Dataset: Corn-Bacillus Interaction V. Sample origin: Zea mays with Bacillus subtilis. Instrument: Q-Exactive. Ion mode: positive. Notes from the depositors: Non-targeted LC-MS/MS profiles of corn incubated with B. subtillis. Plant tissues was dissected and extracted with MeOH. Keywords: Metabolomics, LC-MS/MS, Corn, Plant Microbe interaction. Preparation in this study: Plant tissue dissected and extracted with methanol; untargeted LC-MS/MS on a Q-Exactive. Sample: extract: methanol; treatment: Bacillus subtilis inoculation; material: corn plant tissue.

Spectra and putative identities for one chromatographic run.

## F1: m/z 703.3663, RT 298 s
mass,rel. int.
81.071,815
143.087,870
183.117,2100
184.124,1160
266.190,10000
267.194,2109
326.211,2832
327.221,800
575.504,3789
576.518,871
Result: Unassigned.

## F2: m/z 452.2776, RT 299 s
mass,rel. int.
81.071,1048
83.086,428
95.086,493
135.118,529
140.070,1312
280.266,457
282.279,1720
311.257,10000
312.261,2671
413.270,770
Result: lysophosphatidylethanolamine; LPE 16:1; C21H42NO7P; [M+H]+.
Assigned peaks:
  m/z 81.071 C6H9+
  m/z 83.086 C6H11+
  m/z 95.086 C7H11+
  m/z 140.070 C7H10NO2+
  m/z 282.279 C18H36NO+ loss of C3H7O6P
  m/z 311.257 C19H35O3+ loss of C2H8NO4P

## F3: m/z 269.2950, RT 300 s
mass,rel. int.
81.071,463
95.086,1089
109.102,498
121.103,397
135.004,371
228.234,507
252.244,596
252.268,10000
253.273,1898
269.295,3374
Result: The ion is C17H37N2+.
Assigned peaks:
  m/z 81.071 C6H9+ loss of C11H28N2
  m/z 95.086 C7H11+ loss of C10H26N2
  m/z 109.102 C8H13+ loss of C9H24N2
  m/z 252.268 C17H34N+ loss of NH3
  m/z 269.295 C17H37N2+ precursor

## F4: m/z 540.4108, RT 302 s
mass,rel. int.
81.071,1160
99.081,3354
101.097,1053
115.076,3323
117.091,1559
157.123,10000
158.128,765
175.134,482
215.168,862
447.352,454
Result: C27H58NO9+; most likely C27H54O9 as [M+NH4]+. No structure assigned.
Assigned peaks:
  m/z 81.071 C6H9+
  m/z 99.081 C6H11O+
  m/z 115.076 C6H11O2+
  m/z 117.091 C6H13O2+
  m/z 157.123 C9H17O2+
Candidates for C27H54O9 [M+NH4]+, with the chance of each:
  C=CCOCC(C)OCC(C)OCC(C)OCC(C)OCC(C)OCC(C)OCC(C)OCC(C)O (in silico), p=0.20
  other, p=0.80

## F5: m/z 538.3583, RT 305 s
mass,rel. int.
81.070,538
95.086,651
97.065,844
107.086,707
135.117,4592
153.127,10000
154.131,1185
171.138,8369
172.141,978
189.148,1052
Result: C26H52NO10+; most likely C26H48O10 as [M+NH4]+. No structure assigned. Likely class: Fatty Acyls.
Assigned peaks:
  m/z 81.070 C6H9+
  m/z 95.086 C7H11+
  m/z 97.065 C6H9O+
  m/z 107.086 C8H11+
  m/z 135.117 C10H15+
  m/z 153.127 C10H17O+
  m/z 171.138 C10H19O2+
  m/z 189.148 C10H21O3+

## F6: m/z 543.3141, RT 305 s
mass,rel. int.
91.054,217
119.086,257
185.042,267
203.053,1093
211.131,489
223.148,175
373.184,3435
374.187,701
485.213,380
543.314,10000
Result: C26H48NaO10+; most likely C26H48O10 as [M+Na]+. No structure assigned. Likely class: Fatty Acyls.
Assigned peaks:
  m/z 91.054 C7H7+
  m/z 119.086 C9H11+
  m/z 185.042 C6H10NaO5+
  m/z 203.053 C6H12NaO6+
  m/z 211.131 C10H20NaO3+
  m/z 223.148 C17H19+
  m/z 373.184 C16H30NaO8+ loss of C10H18O2
  m/z 543.314 C26H48NaO10+ precursor
Candidates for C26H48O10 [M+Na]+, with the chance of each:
  CCCCCCCC(CC(=O)O)OC(=O)CC(CCCCCCC)OC1OC(CO)C(O)C(O)C1O (in silico), p=0.18
  other, p=0.82

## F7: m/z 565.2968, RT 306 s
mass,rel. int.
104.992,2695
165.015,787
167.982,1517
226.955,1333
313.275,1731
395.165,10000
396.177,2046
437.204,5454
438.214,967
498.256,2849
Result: Not annotated.

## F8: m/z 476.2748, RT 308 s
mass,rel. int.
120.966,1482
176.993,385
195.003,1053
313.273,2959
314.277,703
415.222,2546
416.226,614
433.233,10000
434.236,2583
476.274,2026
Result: C21H44NO7P, seen as [M+Na]+: LPE 16:0.
Assigned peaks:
  m/z 176.993 C3H7NaO5P+
  m/z 195.003 C3H9NaO6P+
  m/z 313.273 C19H37O3+ loss of C2H7NNaO4P
  m/z 415.222 C19H37NaO6P+ loss of C2H7NO
  m/z 433.233 C19H39NaO7P+ loss of C2H5N
  m/z 476.274 C21H44NNaO7P+ precursor

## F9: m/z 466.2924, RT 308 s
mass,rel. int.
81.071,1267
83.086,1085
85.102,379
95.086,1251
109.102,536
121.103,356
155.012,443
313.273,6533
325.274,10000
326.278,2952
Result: lysophosphatidylethanolamine; LPE 17:1; C22H44NO7P; [M+H]+.
Assigned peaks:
  m/z 81.071 C6H9+
  m/z 83.086 C6H11+
  m/z 95.086 C7H11+
  m/z 109.102 C8H13+
  m/z 313.273 C19H37O3+ loss of C3H8NO4P
  m/z 325.274 C20H37O3+ loss of C2H8NO4P

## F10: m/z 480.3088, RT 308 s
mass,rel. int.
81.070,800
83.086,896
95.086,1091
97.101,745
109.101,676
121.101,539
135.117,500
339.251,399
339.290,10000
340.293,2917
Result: [M+H]+ of LPE 18:1, C23H46NO7P (rule-based lipid annotation).
Assigned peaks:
  m/z 81.070 C6H9+
  m/z 83.086 C6H11+
  m/z 95.086 C7H11+
  m/z 97.101 C7H13+
  m/z 109.101 C8H13+
  m/z 121.101 C9H13+
  m/z 135.117 C10H15+
  m/z 339.290 C21H39O3+ loss of C2H8NO4P

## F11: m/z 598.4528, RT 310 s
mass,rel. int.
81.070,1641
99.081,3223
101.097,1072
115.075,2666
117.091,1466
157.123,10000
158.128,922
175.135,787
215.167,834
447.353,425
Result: C30H64NO10+; most likely C30H60O10 as [M+NH4]+. No structure assigned. Likely class: Organooxygen compounds.
Assigned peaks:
  m/z 81.070 C6H9+
  m/z 99.081 C6H11O+
  m/z 101.097 C6H13O+
  m/z 115.075 C6H11O2+
  m/z 117.091 C6H13O2+
  m/z 157.123 C9H17O2+
Candidates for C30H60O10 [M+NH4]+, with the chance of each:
  C=CCOCC(C)OCC(C)OCC(C)OCC(C)OCC(C)OCC(C)OCC(C)OCC(C)OCC(C)O (in silico), p=0.16
  C=CCOC(C)COC(C)COC(C)COC(C)COC(C)COC(C)COC(C)COC(C)COC(C)CO (in silico), p=0.04
  1,5,9,13,17,21,25,29,33,37-decaoxacyclotetracontane, C1COCCCOCCCOCCCOCCCOCCCOCCCOCCCOCCCOCCCOC1, p=0.03
  other, p=0.77

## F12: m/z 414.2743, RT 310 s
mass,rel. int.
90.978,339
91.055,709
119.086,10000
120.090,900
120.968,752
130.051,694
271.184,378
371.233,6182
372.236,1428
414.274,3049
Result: Unknown.

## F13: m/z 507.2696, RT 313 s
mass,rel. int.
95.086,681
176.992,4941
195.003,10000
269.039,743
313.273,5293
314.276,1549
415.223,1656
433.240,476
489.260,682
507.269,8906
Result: [M+Na]+ of LPG 16:0, C22H45O9P.
Assigned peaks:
  m/z 95.086 C7H11+
  m/z 176.992 C3H7NaO5P+
  m/z 195.003 C3H9NaO6P+
  m/z 313.273 C19H37O3+ loss of C3H8NaO6P
  m/z 489.260 C22H43NaO8P+ loss of H2O
  m/z 507.269 C22H45NaO9P+ precursor

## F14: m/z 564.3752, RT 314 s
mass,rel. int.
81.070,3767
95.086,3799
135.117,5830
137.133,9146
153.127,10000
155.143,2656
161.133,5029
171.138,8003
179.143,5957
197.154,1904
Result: C28H54NO10+; most likely C28H50O10 as [M+NH4]+. No structure assigned. Likely class: Fatty Acyls.
Assigned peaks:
  m/z 81.070 C6H9+
  m/z 95.086 C7H11+
  m/z 135.117 C10H15+
  m/z 137.133 C10H17+
  m/z 153.127 C10H17O+
  m/z 155.143 C10H19O+
  m/z 161.133 C12H17+
  m/z 171.138 C10H19O2+
  m/z 179.143 C12H19O+
  m/z 197.154 C12H21O2+

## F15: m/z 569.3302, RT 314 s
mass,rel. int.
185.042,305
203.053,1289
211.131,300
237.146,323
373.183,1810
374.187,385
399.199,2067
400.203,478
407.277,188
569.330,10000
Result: C28H50NaO10+; most likely C28H50O10 as [M+Na]+. No structure assigned. Likely class: Fatty Acyls.
Assigned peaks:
  m/z 185.042 C6H10NaO5+
  m/z 203.053 C6H12NaO6+
  m/z 211.131 C10H20NaO3+
  m/z 237.146 C12H22NaO3+
  m/z 373.183 C16H30NaO8+ loss of C12H20O2
  m/z 399.199 C18H32NaO8+ loss of C10H18O2
  m/z 407.277 C22H40NaO5+ loss of C6H10O5
  m/z 569.330 C28H50NaO10+ precursor

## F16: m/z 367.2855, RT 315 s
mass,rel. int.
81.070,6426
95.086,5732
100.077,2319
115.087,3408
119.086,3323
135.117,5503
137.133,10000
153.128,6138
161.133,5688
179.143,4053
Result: The ion is C22H39O4+. Likely class: Fatty Acyls.
Assigned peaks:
  m/z 81.070 C6H9+
  m/z 95.086 C7H11+
  m/z 119.086 C9H11+
  m/z 135.117 C10H15+
  m/z 137.133 C10H17+
  m/z 153.128 C10H17O+
  m/z 161.133 C12H17+
  m/z 179.143 C12H19O+ loss of C10H20O3

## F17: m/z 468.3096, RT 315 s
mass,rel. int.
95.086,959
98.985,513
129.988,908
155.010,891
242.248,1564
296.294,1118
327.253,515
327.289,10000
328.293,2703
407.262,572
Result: LPE 17:0, C22H46NO7P, [M+H]+; lysophosphatidylethanolamine by its class-specific fragments.
Assigned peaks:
  m/z 95.086 C7H11+
  m/z 98.985 H4O4P+
  m/z 155.010 C3H8O5P+
  m/z 242.248 C15H32NO+
  m/z 296.294 C19H38NO+ loss of C3H9O6P
  m/z 327.253 C19H35O4+ loss of C3H12NO3P
  m/z 327.289 C20H39O3+ loss of C2H8NO4P

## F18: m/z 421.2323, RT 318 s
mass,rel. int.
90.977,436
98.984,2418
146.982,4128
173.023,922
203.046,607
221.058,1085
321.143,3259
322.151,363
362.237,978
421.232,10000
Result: [M+Na]+ of C18H39O7P: Tri(butoxyethyl)phosphate, CCCCOCCOP(=O)(OCCOCCCC)OCCOCCCC, or an isomer much like it.
Assigned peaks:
  m/z 146.982 C2H5NaO4P+
  m/z 321.143 C12H27NaO6P+ loss of C6H12O
  m/z 421.232 C18H39NaO7P+ precursor
Candidates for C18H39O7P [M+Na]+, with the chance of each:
  Tri(butoxyethyl)phosphate, CCCCOCCOP(=O)(OCCOCCCC)OCCOCCCC, p=0.53
  other, p=0.47

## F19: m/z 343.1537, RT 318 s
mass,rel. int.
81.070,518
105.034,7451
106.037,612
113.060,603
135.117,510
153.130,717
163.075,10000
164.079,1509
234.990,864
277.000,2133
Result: The ion is C20H23O5+. Likely class: Benzene and substituted derivatives.
Assigned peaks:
  m/z 81.070 C6H9+
  m/z 105.034 C7H5O+
  m/z 113.060 C6H9O2+
  m/z 135.117 C10H15+
  m/z 163.075 C10H11O2+ loss of C10H12O3
Candidates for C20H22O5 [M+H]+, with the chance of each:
  Di(propylene glycol) dibenzoate, CC(COCC(C)OC(=O)c1ccccc1)OC(=O)c1ccccc1, p=0.30
  2-(2-benzoyloxypropoxy)propyl benzoate, CC(COC(=O)c1ccccc1)OCC(C)OC(=O)c1ccccc1, p=0.22
  3-(3-benzoyloxypropoxy)propyl benzoate, O=C(OCCCOCCCOC(=O)c1ccccc1)c1ccccc1, p=0.12
  2-(1-benzoyloxypropan-2-yloxy)propyl benzoate, CC(COC(=O)c1ccccc1)OC(C)COC(=O)c1ccccc1, p=0.06
  other, p=0.30

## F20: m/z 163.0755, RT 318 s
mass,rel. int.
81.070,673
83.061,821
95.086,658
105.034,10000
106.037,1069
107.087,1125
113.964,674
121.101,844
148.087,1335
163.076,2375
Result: C10H11O2+; most likely C10H10O2 as [M+H]+. No structure assigned.
Assigned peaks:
  m/z 81.070 C6H9+ loss of C4H2O2
  m/z 105.034 C7H5O+ loss of C3H6O
  m/z 163.076 C10H11O2+ precursor
Candidates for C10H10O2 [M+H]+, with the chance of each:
  Allyl benzoate, C=CCOC(=O)c1ccccc1, p=0.33
  cyclopropyl benzoate, O=C(OC1CC1)c1ccccc1, p=0.15
  Benzoylacetone, CC(=O)CC(=O)c1ccccc1, p=0.15
  other, p=0.37

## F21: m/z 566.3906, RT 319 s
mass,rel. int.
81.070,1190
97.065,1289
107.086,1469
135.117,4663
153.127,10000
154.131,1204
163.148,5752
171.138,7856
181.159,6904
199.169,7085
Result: C28H56NO10+; most likely C28H52O10 as [M+NH4]+. No structure assigned. Likely class: Fatty Acyls.
Assigned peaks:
  m/z 81.070 C6H9+
  m/z 97.065 C6H9O+
  m/z 107.086 C8H11+
  m/z 135.117 C10H15+
  m/z 153.127 C10H17O+
  m/z 163.148 C12H19+
  m/z 171.138 C10H19O2+
  m/z 181.159 C12H21O+
  m/z 199.169 C12H23O2+
Candidates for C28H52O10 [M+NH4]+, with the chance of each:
  CCCCCCCCCC(CC(=O)O)OC(=O)CC(CCCCCCC)OC1OC(CO)C(O)C(O)C1O (in silico), p=0.09
  CCCCCCCCCC(CC(=O)OC(CCCCCCC)CC(=O)O)OC1OC(CO)C(O)C(O)C1O (in silico), p=0.06
  other, p=0.85

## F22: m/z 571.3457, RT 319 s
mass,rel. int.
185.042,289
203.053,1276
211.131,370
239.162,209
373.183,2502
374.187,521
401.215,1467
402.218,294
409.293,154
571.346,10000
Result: C28H52NaO10+; most likely C28H52O10 as [M+Na]+. No structure assigned.
Assigned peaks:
  m/z 185.042 C6H10NaO5+
  m/z 203.053 C6H12NaO6+
  m/z 211.131 C10H20NaO3+
  m/z 239.162 C12H24NaO3+
  m/z 373.183 C16H30NaO8+ loss of C12H22O2
  m/z 401.215 C18H34NaO8+ loss of C10H18O2
  m/z 409.293 C22H42NaO5+ loss of C6H10O5
  m/z 571.346 C28H52NaO10+ precursor
Candidates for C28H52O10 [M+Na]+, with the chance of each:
  CCCCCCCCCC(CC(=O)O)OC(=O)CC(CCCCCCC)OC1OC(CO)C(O)C(O)C1O (in silico), p=0.13
  CCCCCCCCCC(CC(=O)OC(CCCCCCC)CC(=O)O)OC1OC(CO)C(O)C(O)C1O (in silico), p=0.06
  other, p=0.81

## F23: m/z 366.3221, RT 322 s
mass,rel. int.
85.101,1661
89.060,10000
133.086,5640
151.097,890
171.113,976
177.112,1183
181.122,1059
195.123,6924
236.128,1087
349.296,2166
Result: C19H44NO5+; most likely C19H40O5 as [M+NH4]+. No structure assigned. Likely class: Organooxygen compounds.
Assigned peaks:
  m/z 85.101 C6H13+
  m/z 151.097 C6H15O4+
  m/z 181.122 C11H17O2+ loss of C8H27NO3
  m/z 195.123 C8H19O5+ loss of C11H25N
  m/z 349.296 C19H41O5+ loss of NH3
Candidates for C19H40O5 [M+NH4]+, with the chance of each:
  2-[2-[2-(2-undecoxyethoxy)ethoxy]ethoxy]ethanol, CCCCCCCCCCCOCCOCCOCCOCCO, p=0.49
  other, p=0.51

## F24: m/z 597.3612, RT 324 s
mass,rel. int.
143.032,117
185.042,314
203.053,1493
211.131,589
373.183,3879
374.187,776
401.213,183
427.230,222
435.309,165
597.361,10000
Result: C30H54NaO10+; most likely C30H54O10 as [M+Na]+. No structure assigned.
Assigned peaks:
  m/z 185.042 C6H10NaO5+
  m/z 203.053 C6H12NaO6+
  m/z 211.131 C10H20NaO3+
  m/z 373.183 C16H30NaO8+
  m/z 401.213 C18H34NaO8+ loss of C12H20O2
  m/z 427.230 C20H36NaO8+ loss of C10H18O2
  m/z 435.309 C24H44NaO5+ loss of C6H10O5
  m/z 597.361 C30H54NaO10+ precursor
Candidates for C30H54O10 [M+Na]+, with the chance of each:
  CCCCCCCCCCCC(=CC(=O)O)OC(=O)CC(CCCCCCC)OC1OC(CO)C(O)C(O)C1O (in silico), p=0.14
  other, p=0.86

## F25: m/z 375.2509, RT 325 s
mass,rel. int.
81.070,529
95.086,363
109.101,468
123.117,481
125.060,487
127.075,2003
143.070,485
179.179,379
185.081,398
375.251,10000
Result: The ion is C21H36NaO4+. Another ion of the same compound would help confirm this.
Assigned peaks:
  m/z 81.070 C6H9+
  m/z 95.086 C7H11+
  m/z 109.101 C8H13+
  m/z 123.117 C9H15+
  m/z 125.060 C7H9O2+
  m/z 127.075 C7H11O2+
  m/z 143.070 C7H11O3+
  m/z 179.179 C13H23+ loss of C8H13NaO4
  m/z 185.081 C9H13O4+ loss of C12H23Na
  m/z 375.251 C21H36NaO4+ precursor

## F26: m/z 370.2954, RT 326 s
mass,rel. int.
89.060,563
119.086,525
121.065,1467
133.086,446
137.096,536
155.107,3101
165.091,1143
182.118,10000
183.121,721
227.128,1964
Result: The ion is C21H40NO4+.
Assigned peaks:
  m/z 119.086 C9H11+
  m/z 121.065 C8H9O+
  m/z 137.096 C9H13O+
  m/z 155.107 C9H15O2+
  m/z 165.091 C10H13O2+
  m/z 182.118 C10H16NO2+ loss of C11H24O2
  m/z 227.128 C12H19O4+ loss of C9H21N

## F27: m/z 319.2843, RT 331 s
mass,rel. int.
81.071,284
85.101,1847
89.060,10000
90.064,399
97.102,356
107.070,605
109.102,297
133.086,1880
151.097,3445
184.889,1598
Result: [M+H]+ of C18H38O4. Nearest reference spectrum Triethylene Glycol Monododecyl Ether, C(COCCO)OCCOCCCCCCCCCCCC; the fit is partial, so an isomer is as likely. Chain isomers are possible.
Assigned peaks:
  m/z 85.101 C6H13+
  m/z 97.102 C7H13+
  m/z 107.070 C4H11O3+
  m/z 151.097 C6H15O4+ loss of C12H24

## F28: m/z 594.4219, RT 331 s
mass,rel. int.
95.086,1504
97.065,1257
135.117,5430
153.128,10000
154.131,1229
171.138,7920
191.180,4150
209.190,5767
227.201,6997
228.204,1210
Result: C30H60NO10+; most likely C30H56O10 as [M+NH4]+. No structure assigned. Likely class: Fatty Acyls.
Assigned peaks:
  m/z 95.086 C7H11+
  m/z 97.065 C6H9O+
  m/z 135.117 C10H15+
  m/z 153.128 C10H17O+
  m/z 171.138 C10H19O2+
  m/z 191.180 C14H23+
  m/z 209.190 C14H25O+
  m/z 227.201 C14H27O2+
Candidates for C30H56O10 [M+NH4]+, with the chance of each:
  CCCCCCCCCCCC(CC(=O)OC(CCCCCCC)CC(=O)O)OC1OC(CO)C(O)C(O)C1O, p=0.14
  CCCCCCCCCCCC(CC(=O)O)OC(=O)CC(CCCCCCC)OC1OC(CO)C(O)C(O)C1O (in silico), p=0.06
  CCCCCCCCCCCC(O)CC(=O)OC(CCCCCCC)CC(=O)OC1OC(CO)C(O)C(O)C1O, p=0.04
  other, p=0.76

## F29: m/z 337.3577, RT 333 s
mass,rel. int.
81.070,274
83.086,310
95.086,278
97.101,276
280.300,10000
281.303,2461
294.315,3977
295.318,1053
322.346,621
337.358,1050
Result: The ion is C22H45N2+.
Assigned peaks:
  m/z 280.300 C19H38N+ loss of C3H7N
  m/z 294.315 C20H40N+ loss of C2H5N
  m/z 337.358 C22H45N2+ precursor

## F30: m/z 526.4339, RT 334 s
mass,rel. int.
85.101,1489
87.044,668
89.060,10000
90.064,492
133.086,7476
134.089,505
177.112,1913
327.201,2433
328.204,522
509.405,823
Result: C27H60NO8+; most likely C27H56O8 as [M+NH4]+. No structure assigned.
Assigned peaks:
  m/z 85.101 C6H13+
  m/z 87.044 C4H7O2+
  m/z 327.201 C14H31O8+ loss of C13H29N
  m/z 509.405 C27H57O8+ loss of NH3
Candidates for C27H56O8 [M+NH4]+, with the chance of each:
  CCCCCCCCCCCCCOCCOCCOCCOCCOCCOCCOCCO, p=0.19
  CCCCCCCCCCCC(C)OCCOCCOCCOCCOCCOCCOCCO (in silico), p=0.10
  other, p=0.71
